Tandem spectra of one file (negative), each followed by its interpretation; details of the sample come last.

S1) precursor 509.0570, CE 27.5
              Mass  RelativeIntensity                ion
            85.028                  8
           109.028                  9
           113.023                 11
           125.023                  9
           139.003                 10
           151.003                 20
           153.019                 13          C7H5O4-
           154.998                  8
           178.998                 35
           193.015                  8          C9H5O5-
           233.045                 29         C12H9O5-
           261.040                 15         C13H9O6-
           271.024                  8
           287.020                 19
           289.036                 13         C14H9O7-
           315.015                 54
           333.025                100 C15H9O9- (C6H8O6 lost)
           334.029                 11
-> C21H17O15-; most likely C21H18O15 as [M-H]-. No structure assigned. Likely class: Flavonoids. Confidence 0.99.

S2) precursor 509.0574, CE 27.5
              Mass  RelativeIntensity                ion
            59.013                  8
            85.028                 11
           111.008                  7
           125.023                 24
           137.024                  9          C7H5O3-
           139.003                 16
           151.003                 16
           153.018                 14
           165.019                  9          C8H5O4-
           166.998                 11
           169.013                  9          C7H5O5-
           178.998                 22
           194.993                  8
           287.020                  7
           315.015                 18
           333.025                100 C15H9O9- (C6H8O6 lost)
           334.029                  7
           509.056                  8 C21H17O15- (precursor)
-> C21H17O15-; most likely C21H18O15 as [M-H]-. No structure assigned. Confidence 0.96.

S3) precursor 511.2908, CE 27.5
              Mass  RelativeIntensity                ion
            59.013                  7
            61.987                  4
            83.049                  6
           163.112                  4         C11H15O-
           171.102                 34         C9H15O3-
           209.118                100        C12H17O3-
           210.122                  5
           227.129                 11        C12H19O4-
           247.134                  9        C15H19O3-
           449.256                  4
           475.273                  3
           511.289                  5 C27H43O9- (precursor)
-> C27H43O9-; most likely C27H44O9 as [M-H]-. No structure assigned. Likely class: Fatty Acyls. Confidence 0.93.

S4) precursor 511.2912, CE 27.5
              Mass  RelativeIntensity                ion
            59.012                  4
            83.049                  6
           125.096                  3
           163.112                  4
           171.102                 34         C9H15O3-
           209.118                100        C12H17O3-
           210.121                  6
           227.128                 10        C12H19O4-
           247.133                 10        C15H19O3-
           449.254                  3
           475.269                  3
           511.291                  4 C27H43O9- (precursor)
-> C27H43O9-; most likely C27H44O9 as [M-H]-. No structure assigned. Confidence 0.93.

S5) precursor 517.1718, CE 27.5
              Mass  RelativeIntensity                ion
            81.033                  6
           125.023                  7
           125.060                  6
           165.091                 36        C10H13O2-
           209.081                100        C11H13O4-
           210.085                  5
           233.082                 18        C13H13O4-
           251.092                  7        C13H15O5-
           517.171                 10 C26H29O11- (precursor)
-> C26H29O11-; most likely C26H30O11 as [M-H]-. No structure assigned. Likely class: Organooxygen compounds. Confidence 0.99.

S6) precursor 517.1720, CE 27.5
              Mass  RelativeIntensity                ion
            81.033                  6
           125.023                  9
           125.060                  7
           145.029                  3
           165.091                 37        C10H13O2-
           209.081                100        C11H13O4-
           210.085                  5
           233.082                 17        C13H13O4-
           251.092                  6        C13H15O5-
           517.172                 11 C26H29O11- (precursor)
-> C26H29O11-; most likely C26H30O11 as [M-H]-. No structure assigned. Confidence 0.99.

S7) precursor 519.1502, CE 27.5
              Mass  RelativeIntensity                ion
            59.012                 22
           195.044                  3
           239.035                 21
           254.058                 15       C15H10O4-•
           267.030                  6
           282.053                 68       C16H10O5-•
           283.057                  6
           297.077                100        C17H13O5-
           298.080                  9
-> Ion formula C25H27O12-; adduct and structure open. Confidence 0.99.

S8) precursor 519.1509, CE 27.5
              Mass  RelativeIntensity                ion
            59.013                 21
           195.044                  3
           211.040                  3
           239.035                 21
           254.059                 15       C15H10O4-•
           267.030                  5
           282.053                 62       C16H10O5-•
           283.057                  6
           297.077                100        C17H13O5-
           298.080                  9
-> Ion formula C25H27O12-; adduct and structure open. Confidence 0.99.

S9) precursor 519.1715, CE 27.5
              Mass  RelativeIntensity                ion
            81.033                  5
            95.049                  6
           111.044                  7
           123.044                  4
           125.023                 22
           151.075                  5
           165.091                  9        C10H13O2-
           167.034                 16          C8H7O4-
           195.066                  7        C10H11O4-
           207.066                  7        C11H11O4-
           219.065                  5
           237.076                100        C12H13O5-
           238.080                  5
           261.077                 22        C14H13O5-
           267.087                  4        C13H15O6-
           399.129                 94 C18H23O10- (C4H8O4 lost)
           400.134                  6
           519.170                  5 C22H31O14- (precursor)
-> C22H31O14-; most likely C22H32O14 as [M-H]-. No structure assigned. Likely class: Organooxygen compounds. Confidence 0.98.
Structure candidates for C22H32O14 [M-H]-, most likely first: 0.11 CCCC(=O)c1c(OC2OC(CO)C(O)C(O)C2O)cc(O)c(C2OC(CO)C(O)C(O)C2O)c1O (in silico); 0.89 something else

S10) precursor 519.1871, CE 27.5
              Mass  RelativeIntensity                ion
            59.013                 55
           107.013                  8
           108.021                  8
           136.016                 22
           255.102                100        C16H15O3-
           256.106                  8
-> Ion formula C26H31O11-; adduct and structure open. Confidence 0.94.

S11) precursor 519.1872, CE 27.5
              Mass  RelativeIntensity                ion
           125.023                  8
           135.044                  4
           149.024                  7          C8H5O3-
           163.039                  6          C9H7O3-
           164.047                  6
           253.050                  3
           269.082                 31        C16H13O4-
           270.053                 13       C15H10O5-•
           285.077                 35        C16H13O5-
           286.080                  3
           300.100                 17       C17H16O5-•
           315.124                100        C18H19O5-
           316.127                 10
-> C26H31O11-; most likely C26H32O11 as [M-H]-. No structure assigned. Confidence 0.99.

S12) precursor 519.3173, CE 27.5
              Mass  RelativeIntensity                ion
            59.012                 12
            71.013                 13
            72.992                  6
            75.007                 17
            85.028                 21
            87.008                  8
            89.023                  4
            99.008                  9
           113.023                 26
           115.003                  3
           249.062                 18         C9H13O8-
           267.072                  4
           269.249                100        C17H33O2-
           270.252                  8
           501.306                  4
           519.317                 95 C26H47O10- (precursor)
-> C26H47O10-; most likely C26H48O10 as [M-H]-. No structure assigned. Likely class: Fatty Acyls. Confidence 0.99.

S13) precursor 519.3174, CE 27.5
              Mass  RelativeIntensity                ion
            59.013                 11
            71.013                 16
            72.992                  5
            75.007                 18
            85.028                 17
            87.008                  7
            89.023                  3
            95.012                  4
            99.008                  9
           113.023                 25
           117.018                  3
           175.024                  3
           249.061                 20         C9H13O8-
           269.248                100        C17H33O2-
           270.252                  9
           519.317                 90 C26H47O10- (precursor)
-> C26H47O10-; most likely C26H48O10 as [M-H]-. No structure assigned. Likely class: Fatty Acyls. Confidence 0.99.

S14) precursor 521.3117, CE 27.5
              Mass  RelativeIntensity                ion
           105.033                 10
           132.021                  8
           133.029                 49
           134.037                 10         C8H6O2-•
           137.023                  5
           148.052                  5
           160.016                 32
           161.024                 26          C9H5O3-
           175.039                 77         C10H7O3-
           176.043                  5
           193.050                  7         C10H9O4-
           271.227                 10        C16H31O3-
           345.207                  6 C21H29O4- (C8H16O4 lost)
           415.249                 10 C25H35O5- (C4H10O3 lost)
           429.265                 26 C26H37O5- (C3H8O3 lost)
           447.275                 51 C26H39O6- (C3H6O2 lost)
           448.278                  8
           521.312                100 C29H45O8- (precursor)
-> Ion formula C29H45O8-; adduct and structure open. Confidence 1.00.

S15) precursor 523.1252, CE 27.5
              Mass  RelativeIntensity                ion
            59.013                 37
            71.013                 11
           101.023                  6
           161.024                 14          C9H5O3-
           203.035                  5         C11H7O4-
           227.035                 14         C13H7O4-
           243.030                  6         C13H7O5-
           270.017                  7
           271.024                 18
           272.032                 17        C14H8O6-•
           285.041                 11         C15H9O6-
           299.020                 57
           300.027                100        C15H8O7-•
           301.033                 14
           313.035                 61         C16H9O7-
           314.043                 59       C16H10O7-•
           315.051                 65        C16H11O7-
           523.125                 27 C27H23O11- (precursor)
-> C27H23O11-; most likely C27H24O11 as [M-H]-. No structure assigned. Confidence 0.97.
Structure candidates for C27H24O11 [M-H]-, most likely first: 0.15 Palstatin, COc1cc(C2Oc3cc(-c4cc(=O)c5c(O)cc(O)cc5o4)cc(OC)c3OC2CO)cc(OC)c1O; 0.85 something else

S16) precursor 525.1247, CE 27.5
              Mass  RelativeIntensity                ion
           111.008                 20
           123.008                 12
           125.023                 26
           139.003                 32
           165.055                 17          C9H9O3-
           166.998                 73
           169.013                 33          C7H5O5-
           185.009                 17          C7H5O6-
           193.050                 40         C10H9O4-
           195.066                 30        C10H11O4-
           210.052                 16
           211.061                100        C10H11O5-
           271.046                 25        C11H11O8-
           313.057                 17        C13H13O9-
           357.119                 15 C16H21O9- (C7H4O5 lost)
           373.114                 28 C16H21O10- (C7H4O4 lost)
           455.083                 12 C19H19O13- (C4H6O lost)
           525.125                 69 C23H25O14- (precursor)
-> C23H25O14-; most likely C23H26O14 as [M-H]-. No structure assigned. Confidence 0.99.

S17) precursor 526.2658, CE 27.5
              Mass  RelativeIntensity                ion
            59.013                100
            71.013                 62
            73.028                 21
            83.013                  7
            85.028                 23
            89.023                 15
            95.013                  7
            99.008                  5
           101.023                 25
           113.023                 47
           119.034                  5          C5H8FS-
           128.071                  7
           161.045                  7        C7H10FOS-
           304.192                 23
           322.203                  4
           466.245                 29 C23H34F2N5OS- (C2H4O2 lost)
           467.249                  4
           484.255                  8 C23H36F2N5O2S- (C2H2O lost)
-> The ion is best explained as C25H38F2N5O3S-.

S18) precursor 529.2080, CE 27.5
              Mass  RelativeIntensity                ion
            69.945                  3
           254.058                 32       C15H10O4-•
           278.094                  4
           291.103                  5        C19H15O3-
           293.118                 10        C19H17O3-
           295.097                  6        C18H15O4-
           309.114                  7        C19H17O4-
           310.121                 50       C19H18O4-•
           311.124                  5
           325.144                100        C20H21O4-
           326.148                  9
-> C28H33O10-; most likely C28H34O10 as [M-H]-. No structure assigned. Confidence 0.97.

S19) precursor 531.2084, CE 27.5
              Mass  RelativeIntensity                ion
            59.013                  5
            71.013                  4
            81.033                  6
            85.028                  4
           125.023                 17
           153.091                  5         C9H13O2-
           193.123                 23        C12H17O2-
           237.113                100        C13H17O4-
           238.116                  6
           531.206                 15 C24H35O13- (precursor)
-> C24H35O13-; most likely C24H36O13 as [M-H]-. No structure assigned. Confidence 0.91.

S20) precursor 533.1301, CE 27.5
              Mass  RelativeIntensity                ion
            59.013                 16
            71.013                 14
            75.008                  5
            85.028                 12
           101.023                  6
           107.013                 10
           113.023                  8
           123.008                 11
           125.023                 67
           151.003                  9
           169.013                 86          C7H5O5-
           203.034                  6         C11H7O4-
           204.042                 15        C11H8O4-•
           219.066                100        C12H11O4-
           220.069                  5
           313.057                 84        C13H13O9-
           329.067                  5        C17H13O7-
           533.131                 86 C25H25O13- (precursor)
-> Ion formula C25H25O13-; adduct and structure open. Confidence 0.99.

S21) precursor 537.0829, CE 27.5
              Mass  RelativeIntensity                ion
            91.018                  9
           135.008                  8
           145.029                  5
           153.018                 12          C7H5O4-
           211.040                  4
           225.055                  4
           253.050                 11         C15H9O4-
           263.034                  4
           264.042                  3
           267.029                  5
           268.037                  3
           279.029                  5
           280.038                 15
           281.045                100         C16H9O5-
           282.049                  8
           307.025                  4
           401.066                  3
           417.062                 21 C23H13O8- (C7H4O2 lost)
-> C30H17O10-; most likely C30H18O10 as [M-H]-. No structure assigned. Confidence 0.99.
Structure candidates for C30H18O10 [M-H]-, most likely first: 0.05 O=c1cc(-c2ccc(O)c(O)c2-c2c(O)cc(O)c3c(=O)cc(-c4ccc(O)cc4)oc23)oc2cc(O)ccc12; 0.04 O=c1cc(-c2ccc(O)c(O)c2-c2c(O)cc3oc(-c4ccc(O)cc4)cc(=O)c3c2O)oc2cccc(O)c12; 0.04 O=C1C(=C(C(=C2Oc3cc(O)ccc3C2=O)c2ccc(O)c(O)c2)c2ccc(O)c(O)c2)Oc2cc(O)ccc21; 0.04 O=c1cc(-c2ccc(O)c(O)c2-c2c(O)cc3oc(-c4ccc(O)cc4)cc(=O)c3c2O)oc2ccc(O)cc12; 0.83 something else

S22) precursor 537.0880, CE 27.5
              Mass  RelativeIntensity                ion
            59.013                 21
            71.013                 15
            85.028                 19
           109.028                 12
           137.023                 30
           151.003                 20
           165.019                 16          C8H5O4-
           178.998                 15
           180.042                 10         C9H8O4-•
           203.035                 15         C11H7O4-
           231.029                 12         C12H7O5-
           271.024                 11
           287.020                 48
           315.015                100
           332.017                 26        C15H8O9-•
           333.026                 12         C15H9O9-
           333.097                 16        C17H17O7-
           537.088                 37 C23H21O15- (precursor)
-> C23H21O15-; most likely C23H22O15 as [M-H]-. No structure assigned. Likely class: Flavonoids. Confidence 0.98.

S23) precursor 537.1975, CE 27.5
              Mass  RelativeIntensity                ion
            59.013                 11
           121.028                  7
           125.023                  6
           165.018                  8          C8H5O4-
           166.026                 16
           167.034                 10          C8H7O4-
           180.042                  7
           181.050                 23          C9H9O4-
           195.066                  7        C10H11O4-
           209.081                  3
           269.082                 10        C16H13O4-
           270.054                  7
           285.077                 19        C16H13O5-
           300.100                 22       C17H16O5-•
           315.124                 23        C18H19O5-
           333.134                100        C18H21O6-
           334.138                 10
-> C26H33O12-; most likely C26H34O12 as [M-H]-. No structure assigned. Confidence 0.99.

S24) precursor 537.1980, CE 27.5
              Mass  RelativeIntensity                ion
            59.013                 10
            71.013                  4
           121.028                  7
           125.024                  6          C6H5O3-
           165.019                  9          C8H5O4-
           166.026                 16         C8H6O4-•
           167.034                  9          C8H7O4-
           180.042                  7
           181.050                 21          C9H9O4-
           195.066                  8        C10H11O4-
           209.081                  3
           269.082                  9        C16H13O4-
           270.054                  7
           285.077                 20        C16H13O5-
           300.101                 20       C17H16O5-•
           315.124                 23        C18H19O5-
           333.134                100        C18H21O6-
           334.138                 10
-> C26H33O12-; most likely C26H34O12 as [M-H]-. No structure assigned. Confidence 0.99.

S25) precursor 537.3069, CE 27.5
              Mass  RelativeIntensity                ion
           105.033                  9
           132.021                  5
           133.029                 52
           134.036                 26         C8H6O2-•
           135.044                 11          C8H7O2-
           137.023                  8
           160.016                 26
           161.024                 19          C9H5O3-
           175.039                 53         C10H7O3-
           178.027                  7         C9H6O4-•
           179.034                 10
           193.050                 16         C10H9O4-
           287.223                  7        C16H31O4-
           431.243                  6 C25H35O6- (C4H10O3 lost)
           445.259                 11 C26H37O6- (C3H8O3 lost)
           463.270                 42 C26H39O7- (C3H6O2 lost)
           464.273                  7
           537.307                100 C29H45O9- (precursor)
-> Ion formula C29H45O9-; adduct and structure open. Confidence 0.97.

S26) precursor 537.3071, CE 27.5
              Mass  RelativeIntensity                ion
           105.033                  8
           133.029                 48          C8H5O2-
           134.037                 24         C8H6O2-•
           135.044                 11          C8H7O2-
           137.024                  8          C7H5O3-
           160.016                 26
           161.024                 19          C9H5O3-
           175.039                 50         C10H7O3-
           177.019                  6          C9H5O4-
           178.026                  7         C9H6O4-•
           179.034                  8          C9H7O4-
           193.050                 14         C10H9O4-
           287.223                  7        C16H31O4-
           431.244                  6 C25H35O6- (C4H10O3 lost)
           445.259                 11 C26H37O6- (C3H8O3 lost)
           463.270                 41 C26H39O7- (C3H6O2 lost)
           464.273                  6
           537.307                100 C29H45O9- (precursor)
-> Ion formula C29H45O9-; adduct and structure open. Confidence 0.97.

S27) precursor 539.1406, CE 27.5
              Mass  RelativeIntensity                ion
            59.012                 15
            85.028                  8
           121.029                 17
           123.008                  7
           125.023                 35
           135.044                 13
           151.003                  7
           163.075                 10
           165.055                 71
           169.013                 52
           179.034                 12
           225.076                 56
           313.057                 24
           335.078                  8
           387.128                 34 C14H15N10O4- (C4H5FO5 lost)
           479.118                  9 C16H16FN10O7- (C2H4O2 lost)
           521.129                 11 C18H18FN10O8- (H2O lost)
           539.138                100 C18H20FN10O9- (precursor)
-> Level 4: C18H20FN10O9-.

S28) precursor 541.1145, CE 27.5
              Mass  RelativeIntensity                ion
            59.013                 28
            91.018                 46
           109.028                 60
           135.008                 28
           147.044                 20          C9H7O2-
           153.018                 69          C7H5O4-
           159.044                 82
           174.032                 15        C10H6O3-•
           265.050                 20         C16H9O4-
           277.051                 40         C17H9O4-
           283.061                 33        C16H11O5-
           295.061                100        C17H11O5-
           309.041                 20         C17H9O6-
           321.040                 38
           387.087                 33 C23H15O6- (C7H6O4 lost)
           405.097                 33 C23H17O7- (C7H4O3 lost)
           419.077                 23 C23H15O8- (C7H6O2 lost)
           431.077                 77 C24H15O8- (C6H6O2 lost)
-> C30H21O10-; most likely C30H22O10 as [M-H]-. No structure assigned. Confidence 1.00.
Structure candidates for C30H22O10 [M-H]-, most likely first: 0.04 O=C1c2ccc(O)cc2OC2c3cc(O)c(O)cc3C(c3ccc(O)c(O)c3)C(C(=O)c3ccc(O)cc3O)C12; 0.03 O=C(C1=Cc2cc(O)c(O)cc2C(c2ccc(O)c(O)c2)C1C(=O)c1ccc(O)cc1O)c1ccc(O)cc1O (in silico); 0.03 O=C1c2ccc(O)cc2OC(c2ccc(O)c(O)c2)C1C1C(=O)c2ccc(O)cc2OC1c1ccc(O)c(O)c1; 0.90 something else

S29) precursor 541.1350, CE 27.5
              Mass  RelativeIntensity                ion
            59.013                 32
           125.023                 39
           137.023                 37
           165.018                 34
           225.092                 21        C15H13O2-
           229.051                 14         C13H9O4-
           230.058                 12       C13H10O4-•
           243.102                 18        C15H15O3-
           245.082                 10        C14H13O4-
           253.087                 18        C16H13O3-
           269.082                 13        C16H13O4-
           271.098                 45        C16H15O4-
           299.092                 15        C17H15O5-
           375.123                 11 C23H19O5- (C4H6O7 lost)
           419.113                 21 C24H19O7- (C3H6O5 lost)
           437.124                100 C24H21O8- (C3H4O4 lost)
           438.128                 12
           481.114                 35 C25H21O10- (C2H4O2 lost)
-> Ion formula C27H25O12-; adduct and structure open. Confidence 0.99.

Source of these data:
Organism listed for the study: Indigofera bungeana
Mass spectrometer: Q Exactive
Title: Reference metabolome of Indigofera bungeana, several tissues, redundant spectra removed
